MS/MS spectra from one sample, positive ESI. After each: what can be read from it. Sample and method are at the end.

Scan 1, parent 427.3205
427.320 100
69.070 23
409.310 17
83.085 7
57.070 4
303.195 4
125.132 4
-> The ion is C28H43O3+. Confidence 1.00.
Assigned peaks: 57.070 = C4H9+ | 69.070 = C5H9+ | 83.085 = C6H11+ | 125.132 = C9H17+ | 303.195 = C19H27O3+ | 409.310 = C28H41O2+ (H2O lost) | 427.320 = C28H43O3+ precursor

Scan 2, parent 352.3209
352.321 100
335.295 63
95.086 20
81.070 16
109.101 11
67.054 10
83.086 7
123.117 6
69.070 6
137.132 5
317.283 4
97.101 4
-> The ion is C22H42NO2+. Class: Fatty Acyls. Confidence 1.00.
Assigned peaks: 67.054 = C5H7+ | 69.070 = C5H9+ | 81.070 = C6H9+ | 83.086 = C6H11+ | 95.086 = C7H11+ | 97.101 = C7H13+ | 109.101 = C8H13+ | 123.117 = C9H15+ | 137.132 = C10H17+ | 317.283 = C22H37O+ (H2O + NH3 lost) | 335.295 = C22H39O2+ (NH3 lost) | 352.321 = C22H42NO2+ precursor

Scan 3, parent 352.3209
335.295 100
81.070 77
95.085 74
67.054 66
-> The ion is C22H42NO2+. Confidence 0.99.
Assigned peaks: 67.054 = C5H7+ | 81.070 = C6H9+ | 95.085 = C7H11+ | 335.295 = C22H39O2+ (NH3 lost)

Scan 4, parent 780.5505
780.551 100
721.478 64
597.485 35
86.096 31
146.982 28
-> [M+Na]+ of PC 34:2, C42H80NO8P. Confidence 0.91.
Assigned peaks: 86.096 = C5H12N+ | 146.982 = C2H5NaO4P+ | 721.478 = C39H71NaO8P+ (C3H9N lost) | 780.551 = C42H80NNaO8P+ precursor

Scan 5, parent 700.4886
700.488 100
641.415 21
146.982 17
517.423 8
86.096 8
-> C36H72NNaO8P+; most likely C36H72NO8P as [M+Na]+. No structure assigned. Confidence 0.98.
Assigned peaks: 86.096 = C5H12N+ | 146.982 = C2H5NaO4P+ | 517.423 = C31H58NaO4+ | 641.415 = C33H63NaO8P+ (C3H9N lost) | 700.488 = C36H72NNaO8P+ precursor

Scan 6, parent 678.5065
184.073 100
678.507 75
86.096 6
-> C36H73NO8P+; most likely C36H72NO8P as [M+H]+. No structure assigned. Confidence 1.00.
Assigned peaks: 86.096 = C5H12N+ | 184.073 = C5H15NO4P+ | 678.507 = C36H73NO8P+ precursor

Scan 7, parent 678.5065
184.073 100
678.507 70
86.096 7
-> C36H73NO8P+; most likely C36H72NO8P as [M+H]+. No structure assigned. Confidence 1.00.
Assigned peaks: 86.096 = C5H12N+ | 184.073 = C5H15NO4P+ | 678.507 = C36H73NO8P+ precursor

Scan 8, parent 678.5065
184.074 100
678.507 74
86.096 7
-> C36H73NO8P+; most likely C36H72NO8P as [M+H]+. No structure assigned. Class: Glycerophospholipids. Confidence 1.00.
Assigned peaks: 86.096 = C5H12N+ | 184.074 = C5H15NO4P+ | 678.507 = C36H73NO8P+ precursor

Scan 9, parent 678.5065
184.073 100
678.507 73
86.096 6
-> C36H73NO8P+; most likely C36H72NO8P as [M+H]+. No structure assigned. Confidence 1.00.
Assigned peaks: 86.096 = C5H12N+ | 184.073 = C5H15NO4P+ | 678.507 = C36H73NO8P+ precursor

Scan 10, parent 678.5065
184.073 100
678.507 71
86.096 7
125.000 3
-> C36H73NO8P+; most likely C36H72NO8P as [M+H]+. No structure assigned. Class: Glycerophospholipids. Confidence 1.00.
Assigned peaks: 86.096 = C5H12N+ | 184.073 = C5H15NO4P+ | 678.507 = C36H73NO8P+ precursor

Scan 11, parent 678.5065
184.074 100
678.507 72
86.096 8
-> C36H73NO8P+; most likely C36H72NO8P as [M+H]+. No structure assigned. Confidence 1.00.
Assigned peaks: 86.096 = C5H12N+ | 184.074 = C5H15NO4P+ | 678.507 = C36H73NO8P+ precursor

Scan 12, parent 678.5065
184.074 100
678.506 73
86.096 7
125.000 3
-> C36H73NO8P+; most likely C36H72NO8P as [M+H]+. No structure assigned. Confidence 1.00.
Assigned peaks: 86.096 = C5H12N+ | 184.074 = C5H15NO4P+ | 678.506 = C36H73NO8P+ precursor

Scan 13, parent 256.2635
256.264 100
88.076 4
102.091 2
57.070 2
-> C16H34NO+; most likely C16H33NO as [M+H]+. No structure assigned. Confidence 0.98.
Assigned peaks: 57.070 = C4H9+ | 88.076 = C4H10NO+ | 102.091 = C5H12NO+ | 256.264 = C16H34NO+ precursor
Structure candidates for C16H33NO [M+H]+, most likely first: Palmitamide, CCCCCCCCCCCCCCCC(N)=O 0.44 | 4-Dodecylmorpholine, CCCCCCCCCCCCN1CCOCC1 0.04 | none of these 0.52

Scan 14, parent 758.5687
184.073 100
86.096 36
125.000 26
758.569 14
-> Level 3: PC 34:2 | C42H80NO8P | [M+H]+. Sum composition; the individual chains are not resolved.
Assigned peaks: 86.096 = C5H12N+ | 125.000 = C2H6O4P+ | 184.073 = C5H15NO4P+ | 758.569 = C42H81NO8P+ precursor

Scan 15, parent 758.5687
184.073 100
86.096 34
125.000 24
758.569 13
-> PC 34:2, C42H80NO8P, [M+H]+; phosphatidylcholine by its class-specific fragments. Only the total of carbons and double bonds is known.
Assigned peaks: 86.096 = C5H12N+ | 125.000 = C2H6O4P+ | 184.073 = C5H15NO4P+ | 758.569 = C42H81NO8P+ precursor

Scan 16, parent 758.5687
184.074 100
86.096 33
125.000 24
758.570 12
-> [M+H]+ of PC 34:2, C42H80NO8P (rule-based lipid annotation).
Assigned peaks: 86.096 = C5H12N+ | 125.000 = C2H6O4P+ | 184.074 = C5H15NO4P+ | 758.570 = C42H81NO8P+ precursor

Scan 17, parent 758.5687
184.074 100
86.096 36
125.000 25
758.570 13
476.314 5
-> Lipid: PC 34:2 (C42H80NO8P, [M+H]+).
Assigned peaks: 86.096 = C5H12N+ | 125.000 = C2H6O4P+ | 184.074 = C5H15NO4P+ | 476.314 = C24H47NO6P+ | 758.570 = C42H81NO8P+ precursor

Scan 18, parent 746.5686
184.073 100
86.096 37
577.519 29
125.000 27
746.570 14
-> C41H81NO8P+; most likely C41H80NO8P as [M+H]+. No structure assigned. Confidence 0.97.
Assigned peaks: 86.096 = C5H12N+ | 125.000 = C2H6O4P+ | 184.073 = C5H15NO4P+ | 577.519 = C37H69O4+ | 746.570 = C41H81NO8P+ precursor

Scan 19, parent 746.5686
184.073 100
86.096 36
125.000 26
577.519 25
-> C41H81NO8P+; most likely C41H80NO8P as [M+H]+. No structure assigned. Class: Glycerophospholipids. Confidence 0.97.
Assigned peaks: 86.096 = C5H12N+ | 125.000 = C2H6O4P+ | 184.073 = C5H15NO4P+ | 577.519 = C37H69O4+

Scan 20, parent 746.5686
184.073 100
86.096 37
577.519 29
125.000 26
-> C41H81NO8P+; most likely C41H80NO8P as [M+H]+. No structure assigned. Confidence 0.97.
Assigned peaks: 86.096 = C5H12N+ | 125.000 = C2H6O4P+ | 184.073 = C5H15NO4P+ | 577.519 = C37H69O4+

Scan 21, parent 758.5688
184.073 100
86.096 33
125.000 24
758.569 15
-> Fragments are those of a phosphatidylcholine. Mass fits PC 34:2, C42H80NO8P, as [M+H]+. Sum composition; the individual chains are not resolved.
Assigned peaks: 86.096 = C5H12N+ | 125.000 = C2H6O4P+ | 184.073 = C5H15NO4P+ | 758.569 = C42H81NO8P+ precursor

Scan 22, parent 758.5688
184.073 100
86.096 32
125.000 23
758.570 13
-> phosphatidylcholine; PC 34:2; C42H80NO8P; [M+H]+.
Assigned peaks: 86.096 = C5H12N+ | 125.000 = C2H6O4P+ | 184.073 = C5H15NO4P+ | 758.570 = C42H81NO8P+ precursor

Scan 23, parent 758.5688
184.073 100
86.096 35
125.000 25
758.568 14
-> Level 3: PC 34:2 | C42H80NO8P | [M+H]+. Sum composition; the individual chains are not resolved.
Assigned peaks: 86.096 = C5H12N+ | 125.000 = C2H6O4P+ | 184.073 = C5H15NO4P+ | 758.568 = C42H81NO8P+ precursor

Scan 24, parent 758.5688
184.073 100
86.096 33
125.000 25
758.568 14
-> Lipid: PC 34:2 (C42H80NO8P, [M+H]+).
Assigned peaks: 86.096 = C5H12N+ | 125.000 = C2H6O4P+ | 184.073 = C5H15NO4P+ | 758.568 = C42H81NO8P+ precursor

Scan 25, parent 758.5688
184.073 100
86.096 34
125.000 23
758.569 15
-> Level 3: PC 34:2 | C42H80NO8P | [M+H]+. Only the total of carbons and double bonds is known.
Assigned peaks: 86.096 = C5H12N+ | 125.000 = C2H6O4P+ | 184.073 = C5H15NO4P+ | 758.569 = C42H81NO8P+ precursor

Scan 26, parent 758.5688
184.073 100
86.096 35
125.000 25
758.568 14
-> Lipid: PC 34:2 (C42H80NO8P, [M+H]+). Only the total of carbons and double bonds is known.
Assigned peaks: 86.096 = C5H12N+ | 125.000 = C2H6O4P+ | 184.073 = C5H15NO4P+ | 758.568 = C42H81NO8P+ precursor

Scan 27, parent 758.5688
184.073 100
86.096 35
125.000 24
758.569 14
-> Level 3: PC 34:2 | C42H80NO8P | [M+H]+. Sum composition; the individual chains are not resolved.
Assigned peaks: 86.096 = C5H12N+ | 125.000 = C2H6O4P+ | 184.073 = C5H15NO4P+ | 758.569 = C42H81NO8P+ precursor

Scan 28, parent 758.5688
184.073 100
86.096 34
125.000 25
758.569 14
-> Fragments are those of a phosphatidylcholine. Mass fits PC 34:2, C42H80NO8P, as [M+H]+.
Assigned peaks: 86.096 = C5H12N+ | 125.000 = C2H6O4P+ | 184.073 = C5H15NO4P+ | 758.569 = C42H81NO8P+ precursor

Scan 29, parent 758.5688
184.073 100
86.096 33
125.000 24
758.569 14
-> Fragments are those of a phosphatidylcholine. Mass fits PC 34:2, C42H80NO8P, as [M+H]+. Only the total of carbons and double bonds is known.
Assigned peaks: 86.096 = C5H12N+ | 125.000 = C2H6O4P+ | 184.073 = C5H15NO4P+ | 758.569 = C42H81NO8P+ precursor
